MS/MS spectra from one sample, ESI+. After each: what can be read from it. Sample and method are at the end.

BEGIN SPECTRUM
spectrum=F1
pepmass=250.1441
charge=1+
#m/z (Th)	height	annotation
250.143	100	precursor
244.947	3
232.133	5	C14H18NO2+ (H2O lost)
232.096	5
222.111	1
221.931	1
218.101	1
206.117	2	C12H16NO2+ (C2H4O lost)
204.138	1
204.102	4	C12H14NO2+ (C2H6O lost)
191.094	1
190.122	2	C12H16NO+ (C2H4O2 lost)
188.106	1
186.091	1
177.115	1
176.106	1
176.071	1	C10H10NO2+ (C4H10O lost)
168.065	1	C8H10NO3+ (C6H10 lost)
162.091	1	C10H12NO+ (C4H8O2 lost)
158.081	1	C7H12NO3+ (C7H8 lost)
157.087	1	C8H13O3+ (C6H7N lost)
151.087	1
148.112	1	C10H14N+
144.065	1	C6H10NO3+
140.070	2	C7H10NO2+
138.055	10	C7H8NO2+
128.071	1	C6H10NO2+
126.055	3	C6H8NO2+
113.060	1	C6H9O2+
112.077	1	C6H10NO+
111.043	1
110.059	1
98.060	2	C5H8NO+
96.045	1	C5H6NO+
86.060	1	C4H8NO+
84.045	2	C4H6NO+
END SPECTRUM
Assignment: Ion formula C14H20NO3+; adduct and structure open. Estimated probability 0.95. Observed at 57 s.

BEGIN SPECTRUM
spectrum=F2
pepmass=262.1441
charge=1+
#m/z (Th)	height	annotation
262.143	100	precursor
244.133	4	C15H18NO2+ (H2O lost)
244.098	1
234.110	1
221.854	1
221.829	1
218.153	1
218.117	2
216.137	1
216.102	2	C13H14NO2+ (C2H6O lost)
202.123	1
202.084	1
200.142	1
198.128	1
192.102	4	C11H14NO2+ (C4H6O lost)
188.107	1
174.091	1
171.085	1
170.100	1
164.921	1
157.097	3
146.097	1
132.080	1
129.074	1
128.071	23	C6H10NO2+
111.044	1
100.076	2	C5H10NO+
84.045	1
74.097	38	C4H12N+
57.071	4	C4H9+
END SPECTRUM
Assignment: Ion formula C15H20NO3+; adduct and structure open. Estimated probability 1.00. Observed at 60 s.

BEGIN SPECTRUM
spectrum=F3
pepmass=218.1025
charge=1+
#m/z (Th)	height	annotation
212.952	5
200.143	2
186.077	2
174.055	4
172.112	4
170.080	2
168.065	14	C8H10NO3+ (CH6O2 lost)
159.069	8
158.081	4
158.060	22
140.071	4	C7H10NO2+ (C2H6O3 lost)
138.055	100	C7H8NO2+ (C2H8O3 lost)
130.087	3
130.065	4
129.055	2
128.071	2
126.055	40	C6H8NO2+ (C3H8O3 lost)
114.055	2
113.060	3
111.044	5	C6H7O2+
110.060	3
109.029	2
108.045	2
98.060	10	C5H8NO+
96.045	15	C5H6NO+
90.055	2
87.044	5	C4H7O2+
85.029	3
84.045	28	C4H6NO+
83.050	5	C5H7O+
75.044	3
74.061	2
71.050	2
70.066	2
60.045	4
59.050	2
END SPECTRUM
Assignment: Ion formula C9H16NO5+; adduct and structure open. Estimated probability 0.93. Observed at 60 s.
Possible structures (probability): COC1C(O)C(CO)OC(O)C1NC(C)=O as [M+H-H2O]+, p=0.07 | COCC1OC(O)C(NC(C)=O)C(O)C1O as [M+H-H2O]+, p=0.05 | COC1C(CO)OC(O)C(NC(C)=O)C1O as [M+H-H2O]+, p=0.04 | COC1C2COC(O2)C(NC(C)=O)C1O as [M+H]+, p=0.03 | other, p=0.81

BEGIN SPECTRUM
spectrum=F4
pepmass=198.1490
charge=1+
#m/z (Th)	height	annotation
198.148	100	precursor
180.138	8	C11H18NO+ (H2O lost)
180.101	6
180.065	3
179.981	11
168.064	9
163.112	2	C11H15O+ (H2O + NH3 lost)
152.070	5
145.100	3
142.159	2	C9H20N+ (C2O2 lost)
138.127	5	C9H16N+ (C2H4O2 lost)
138.054	3
130.086	5	C6H12NO2+ (C5H8 lost)
121.101	2	C9H13+ (C2H7NO2 lost)
119.086	2	C9H11+ (C2H9NO2 lost)
118.035	7
107.085	4	C8H11+ (C3H9NO2 lost)
100.025	14
98.097	3	C6H12N+
93.070	5	C7H9+
84.081	3	C5H10N+
82.014	6
70.066	7	C4H8N+
69.070	2	C5H9+
67.055	2	C5H7+
60.045	19	C2H6NO+
58.066	2	C3H8N+
END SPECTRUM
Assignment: Ion formula C11H20NO2+; adduct and structure open. Possibly formed in the source. Estimated probability 0.95. Observed at 61 s.

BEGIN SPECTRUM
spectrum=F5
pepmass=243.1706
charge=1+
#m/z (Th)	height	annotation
243.171	40	precursor
226.144	34	C12H20NO3+ (NH3 lost)
225.160	45	C12H21N2O2+ (H2O lost)
214.144	3
208.134	6	C12H18NO2+ (H2O + NH3 lost)
207.149	13	C12H19N2O+ (2 H2O lost)
201.123	2
196.133	16	C11H18NO2+ (CH5NO lost)
184.097	2
180.139	3
178.123	2
168.138	6	C10H18NO+ (C2H5NO2 lost)
142.086	1
140.072	1
139.087	2
129.055	1
128.071	4
117.991	1
116.107	16	C6H14NO+
115.123	4	C6H15N2+
114.091	1
112.076	2
111.044	5	C6H7O2+
101.060	2
99.081	2
98.097	100	C6H12N+
86.097	1
84.081	3
82.066	2
81.070	33	C6H9+
80.948	2
79.055	2
74.061	3
70.066	19	C4H8N+
56.050	1
55.055	1
END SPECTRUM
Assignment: Ion formula C12H23N2O3+; adduct and structure open. Estimated probability 0.99. Observed at 62 s.

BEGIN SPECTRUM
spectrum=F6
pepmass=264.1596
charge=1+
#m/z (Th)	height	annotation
264.159	100	precursor
247.109	2
246.150	2	C15H20NO2+ (H2O lost)
246.112	5
223.100	2
220.134	2	C13H18NO2+ (C2H4O lost)
218.118	3	C13H16NO2+ (C2H6O lost)
218.081	3
204.101	1
202.122	2
200.106	1
196.097	17	C10H14NO3+ (C5H8 lost)
190.086	1	C11H12NO2+ (C4H10O lost)
181.146	3
180.138	3	C11H18NO+ (C4H4O2 lost)
174.092	1	C11H12NO+ (C4H10O2 lost)
164.070	1
160.112	1	C11H14N+
150.091	1	C9H12NO+
146.081	2	C6H12NO3+
144.065	8	C6H10NO3+
129.055	2	C6H9O3+
128.071	2	C6H10NO2+
126.055	1	C6H8NO2+
112.076	1	C6H10NO+
111.044	5	C6H7O2+
110.060	3	C6H8NO+
108.045	1	C6H6NO+
104.071	3	C4H10NO2+
86.060	2	C4H8NO+
85.029	4	C4H5O2+
84.045	2	C4H6NO+
83.050	5	C5H7O+
82.066	1	C5H8N+
66.038	1
64.016	1
END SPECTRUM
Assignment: Ion formula C15H22NO3+; adduct and structure open. Estimated probability 0.95. Observed at 65 s.

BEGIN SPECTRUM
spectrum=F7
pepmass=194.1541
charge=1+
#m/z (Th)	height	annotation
194.154	100	precursor
189.059	1
177.101	1
176.143	2	C12H18N+ (H2O lost)
176.107	5
176.070	5
166.121	1
166.086	1
159.117	3	C12H15+ (H2O + NH3 lost)
150.091	1
149.059	1
148.112	1
148.075	3
147.117	35	C11H15+ (CH5NO lost)
141.970	1
138.054	1
135.044	5
134.097	1
131.974	3
121.089	2
120.080	1
113.964	5
105.070	2	C8H9+ (C4H11NO lost)
104.862	1
93.008	1
91.055	1
77.101	1
72.938	2
58.066	2	C3H8N+
END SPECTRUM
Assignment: Ion formula C12H20NO+; adduct and structure open. Estimated probability 0.91. Observed at 70 s.

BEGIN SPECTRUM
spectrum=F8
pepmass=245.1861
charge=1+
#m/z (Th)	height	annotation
245.186	40	precursor
227.175	6	C12H23N2O2+ (H2O lost)
210.149	3
209.165	13	C12H21N2O+ (2 H2O lost)
198.926	1
182.154	2
139.087	1
117.139	6	C6H17N2+
111.044	3
101.060	2
100.112	100	C6H14N+
83.086	7	C6H11+
55.055	6	C4H7+
END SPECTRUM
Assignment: Ion C12H25N2O3+, likely [M+H]+ of C12H24N2O3; structure open. Estimated probability 0.99. Observed at 70 s.
Possible structures for C12H24N2O3 [M+H]+ (probability): 6-(6-aminohexylamino)-6-oxohexanoic acid, NCCCCCCNC(=O)CCCCC(=O)O (in silico), p=0.22 | other, p=0.78

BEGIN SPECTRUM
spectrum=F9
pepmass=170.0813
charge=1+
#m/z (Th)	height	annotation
170.081	10	precursor
152.143	3
152.071	13	C8H10NO2+ (H2O lost)
152.035	6
147.944	1
146.973	2
146.961	3
128.951	5
128.071	100	C6H10NO2+ (C2H2O lost)
126.055	4
124.076	9	C7H10NO+ (CH2O2 lost)
124.039	2
115.999	3
111.044	77	C6H7O2+ (C2H5NO lost)
110.060	24	C6H8NO+ (C2H4O2 lost)
106.994	2
100.076	5	C5H10NO+ (C3H2O2 lost)
98.061	8	C5H8NO+ (C3H4O2 lost)
96.045	3
93.058	5
92.050	5	C6H6N+ (C2H6O3 lost)
86.061	13	C4H8NO+ (C4H4O2 lost)
84.081	2
84.045	16	C4H6NO+ (C4H6O2 lost)
83.050	41	C5H7O+ (C3H5NO2 lost)
82.066	16	C5H8N+ (C3H4O3 lost)
72.045	2
69.034	3
68.050	2
67.055	3
65.039	1
60.045	7	C2H6NO+
58.066	1
57.034	3
56.050	2
55.055	5	C4H7+
END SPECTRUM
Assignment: Ion formula C8H12NO3+; adduct and structure open. Estimated probability 1.00. Observed at 71 s.

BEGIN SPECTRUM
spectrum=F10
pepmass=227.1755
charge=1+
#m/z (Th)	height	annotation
227.176	23	precursor
210.112	2
209.165	17	C12H21N2O+ (H2O lost)
209.130	2
209.093	1
182.081	1
181.098	2
180.961	1
168.102	2
156.104	1
140.071	1
139.087	2
128.071	2
127.087	1
117.139	1
110.061	1
100.113	100	C6H14N+
93.070	1
84.081	1
83.086	6	C6H11+
83.050	1
82.066	1
55.055	6	C4H7+
END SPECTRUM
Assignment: Ion formula C12H23N2O2+; adduct and structure open. Estimated probability 1.00. Observed at 72 s.

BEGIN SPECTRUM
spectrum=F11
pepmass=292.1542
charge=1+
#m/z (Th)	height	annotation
292.155	100	precursor
274.144	10	C16H20NO3+ (H2O lost)
274.111	4
272.099	2
256.134	2	C16H18NO2+ (2 H2O lost)
246.077	2
239.822	2
232.133	3	C14H18NO2+ (C2H4O2 lost)
230.153	2
228.137	2
228.101	3
220.266	6
204.102	2	C12H14NO2+ (C4H8O2 lost)
192.102	2	C11H14NO2+
184.207	2
166.088	2
134.097	2	C9H12N+
96.081	4	C6H10N+
87.045	2	C4H7O2+
74.097	4	C4H12N+
55.018	1	C3H3O+
END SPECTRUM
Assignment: Ion formula C16H22NO4+; adduct and structure open. Estimated probability 0.95. Observed at 76 s.

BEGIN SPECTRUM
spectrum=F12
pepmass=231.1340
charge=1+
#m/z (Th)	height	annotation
214.107	5	C10H16NO4+ (NH3 lost)
196.097	4
186.112	12	C9H16NO3+ (CH3NO lost)
178.086	15	C10H12NO2+ (2 H2O + NH3 lost)
168.102	2
152.107	3
150.091	11	C9H12NO+ (CH7NO3 lost)
129.055	1
128.071	11	C6H10NO2+
111.044	7	C6H7O2+
104.071	2
101.060	1
100.076	10	C5H10NO+
87.045	3
86.061	100	C4H8NO+
83.050	2
82.066	1
END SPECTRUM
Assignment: Ion formula C10H19N2O4+; adduct and structure open. Estimated probability 1.00. Observed at 77 s.

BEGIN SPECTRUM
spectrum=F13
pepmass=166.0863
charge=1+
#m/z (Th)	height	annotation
166.086	100	precursor
151.063	28	C8H9NO2+•
148.112	2
148.076	2	C9H10NO+ (H2O lost)
148.039	6
142.967	5
140.071	3	C7H10NO2+ (C2H2 lost)
138.091	8	C8H12NO+ (CO lost)
138.066	2
138.055	2	C7H8NO2+ (C2H4 lost)
136.039	1
134.060	4	C8H8NO+ (CH4O lost)
124.076	2	C7H10NO+ (C2H2O lost)
123.068	13	C7H9NO+•
122.060	9	C7H8NO+ (C2H4O lost)
121.065	1	C8H9O+ (CH3NO lost)
120.081	3	C8H10N+ (CH2O2 lost)
120.045	11	C7H6NO+ (C2H6O lost)
109.053	1
108.045	2	C6H6NO+ (C3H6O lost)
106.065	2	C7H8N+ (C2H4O2 lost)
105.057	1
94.065	1	C6H8N+ (C3H4O2 lost)
93.070	1	C7H9+ (C2H3NO2 lost)
82.029	7	C4H4NO+ (C5H8O lost)
67.055	2	C5H7+ (C4H5NO2 lost)
END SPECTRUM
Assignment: Ion formula C9H12NO2+; adduct and structure open. Estimated probability 1.00. Observed at 78 s.

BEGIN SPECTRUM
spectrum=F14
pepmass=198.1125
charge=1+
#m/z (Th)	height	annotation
198.111	5	precursor
180.138	2
180.101	1
166.086	100	C9H12NO2+ (CH4O lost)
152.070	1
151.063	22	C8H9NO2+•
138.128	3
134.060	3
128.070	2
124.076	1
123.068	9
122.060	4
120.045	7	C7H6NO+ (C3H10O2 lost)
108.044	2
106.065	1
98.060	1
84.081	2
END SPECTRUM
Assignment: Ion C10H16NO3+, likely [M+H]+ of C10H15NO3; structure open. Estimated probability 0.98. Observed at 79 s.

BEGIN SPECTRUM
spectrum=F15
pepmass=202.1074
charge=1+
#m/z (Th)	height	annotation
202.107	85	precursor
197.991	10
184.097	40	C9H14NO3+ (H2O lost)
178.958	10
170.081	16
156.139	9
153.055	9	C8H9O3+ (CH7NO lost)
152.070	9	C8H10NO2+ (CH6O2 lost)
143.071	19	C7H11O3+ (C2H5NO lost)
142.086	96	C7H12NO2+ (C2H4O2 lost)
140.070	20	C7H10NO2+ (C2H6O2 lost)
128.071	48	C6H10NO2+ (C3H6O2 lost)
126.055	34	C6H8NO2+ (C3H8O2 lost)
125.060	39	C7H9O2+ (C2H7NO2 lost)
124.076	35	C7H10NO+ (C2H6O3 lost)
114.091	10	C6H12NO+ (C3H4O3 lost)
113.060	10	C6H9O2+ (C3H7NO2 lost)
112.076	13	C6H10NO+ (C3H6O3 lost)
111.044	52	C6H7O2+ (C3H9NO2 lost)
110.060	45	C6H8NO+ (C3H8O3 lost)
100.076	19	C5H10NO+
99.045	15	C5H7O2+
98.060	25	C5H8NO+
97.065	10	C6H9O+
96.045	12	C5H6NO+
87.045	13	C4H7O2+
86.060	16	C4H8NO+
85.029	28	C4H5O2+
84.045	92	C4H6NO+
83.050	39	C5H7O+
82.066	15	C5H8N+
75.045	100	C3H7O2+
74.061	9	C3H8NO+
67.055	9	C5H7+
60.045	30	C2H6NO+
59.050	13	C3H7O+
END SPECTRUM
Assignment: Ion formula C9H16NO4+; adduct and structure open. Estimated probability 1.00. Observed at 82 s.

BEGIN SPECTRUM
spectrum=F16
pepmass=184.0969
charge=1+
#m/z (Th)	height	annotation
184.097	77	precursor
178.957	6
167.070	6	C9H11O3+ (NH3 lost)
166.159	14
166.086	100	C9H12NO2+ (H2O lost)
166.050	13
156.976	11
153.030	90
152.071	10	C8H10NO2+ (CH4O lost)
148.076	8	C9H10NO+ (2 H2O lost)
142.086	72	C7H12NO2+ (C2H2O lost)
142.050	12	C6H8NO3+ (C3H6 lost)
141.102	7
139.076	7	C8H11O2+ (CH3NO lost)
138.128	6
138.092	46	C8H12NO+ (CH2O2 lost)
138.055	9	C7H8NO2+ (C2H6O lost)
137.998	11
125.060	29	C7H9O2+ (C2H5NO lost)
124.113	6
124.076	70	C7H10NO+ (C2H4O2 lost)
124.039	7	C6H6NO2+ (C3H8O lost)
119.988	8
113.964	5
112.076	16	C6H10NO+ (C3H4O2 lost)
111.044	9	C6H7O2+ (C3H7NO lost)
110.097	11	C7H12N+ (C2H2O3 lost)
110.061	54	C6H8NO+ (C3H6O2 lost)
97.065	10	C6H9O+ (C3H5NO2 lost)
96.081	12	C6H10N+ (C3H4O3 lost)
95.086	7	C7H11+ (C2H3NO3 lost)
84.081	10	C5H10N+
83.049	6	C5H7O+
82.066	17	C5H8N+
82.029	15	C4H4NO+
55.019	8	C3H3O+
END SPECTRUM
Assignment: Ion formula C9H14NO3+; adduct and structure open. Estimated probability 1.00. Observed at 84 s.

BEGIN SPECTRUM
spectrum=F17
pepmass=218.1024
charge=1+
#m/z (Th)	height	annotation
200.144	4
200.108	7
200.090	11
200.035	4
194.942	8
182.081	62	C9H12NO3+ (2 H2O lost)
172.113	14
172.097	10	C8H14NO3+ (CH2O2 lost)
168.102	4
166.946	6
158.081	5	C7H12NO3+ (C2H4O2 lost)
154.086	67	C8H12NO2+ (CH2O2 + H2O lost)
141.055	5	C7H9O3+ (C2H7NO2 lost)
140.106	4
140.071	39	C7H10NO2+ (C2H6O3 lost)
136.076	4
126.055	100	C6H8NO2+ (C3H8O3 lost)
118.050	5	C4H8NO3+
115.039	6	C5H7O3+
113.060	4	C6H9O2+
112.076	5	C6H10NO+
111.044	6	C6H7O2+
110.060	4
108.045	4	C6H6NO+
104.071	5	C4H10NO2+
98.060	13	C5H8NO+
90.055	4
87.045	20	C4H7O2+
86.061	83	C4H8NO+
84.045	100	C4H6NO+
83.050	7	C5H7O+
75.045	18	C3H7O2+
74.061	7	C3H8NO+
69.034	8	C4H5O+
60.045	13	C2H6NO+
55.055	4
END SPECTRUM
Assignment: Ion formula C9H16NO5+; adduct and structure open. Estimated probability 0.99. Observed at 85 s.
Possible structures for C9H17NO6 [M+H-H2O]+ (probability): COCC1OC(O)C(NC(C)=O)C(O)C1O, p=0.16 | COC1C(CO)OC(O)C(NC(C)=O)C1O, p=0.05 | COC1C(O)C(CO)OC(O)C1NC(C)=O, p=0.03 | other, p=0.76

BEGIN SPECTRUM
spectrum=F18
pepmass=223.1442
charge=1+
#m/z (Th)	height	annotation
223.144	100	precursor
219.219	11
209.011	3
206.117	4	C12H16NO2+ (NH3 lost)
205.133	11
205.098	24
205.063	3
195.113	4	C10H15N2O2+ (C2H4 lost)
195.077	5
181.097	4	C9H13N2O2+ (C3H6 lost)
178.123	4	C11H16NO+ (CH3NO lost)
178.086	5	C10H12NO2+ (C2H7N lost)
177.102	7	C10H13N2O+ (C2H6O lost)
164.070	3
163.087	4	C9H11N2O+ (C3H8O lost)
150.115	5
149.095	4
149.059	5	C9H9O2+ (C3H10N2 lost)
136.099	3
136.075	3	C8H10NO+ (C4H9NO lost)
135.091	3	C8H11N2+ (C4H8O2 lost)
135.080	4	C9H11O+ (C3H8N2O lost)
135.043	3
133.065	3	C9H9O+ (C3H10N2O lost)
131.085	3	C10H11+ (C2H8N2O2 lost)
125.107	3	C7H13N2+ (C5H6O2 lost)
125.023	2
121.064	5	C8H9O+
107.049	3	C7H7O+
105.070	4	C8H9+
96.081	51	C6H10N+
95.049	3	C6H7O+
93.070	3	C7H9+
91.054	4	C7H7+
83.050	2	C5H7O+
69.034	3	C4H5O+
END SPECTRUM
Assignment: Ion formula C12H19N2O2+; adduct and structure open. Estimated probability 0.99. Observed at 85 s.

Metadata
Source given for the study: environmental samples
Acquired on: Q Exactive
Material: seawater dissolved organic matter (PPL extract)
Setting: shipboard incubation experiment
Method: LC-MS/MS positive mode, Q Exactive
Data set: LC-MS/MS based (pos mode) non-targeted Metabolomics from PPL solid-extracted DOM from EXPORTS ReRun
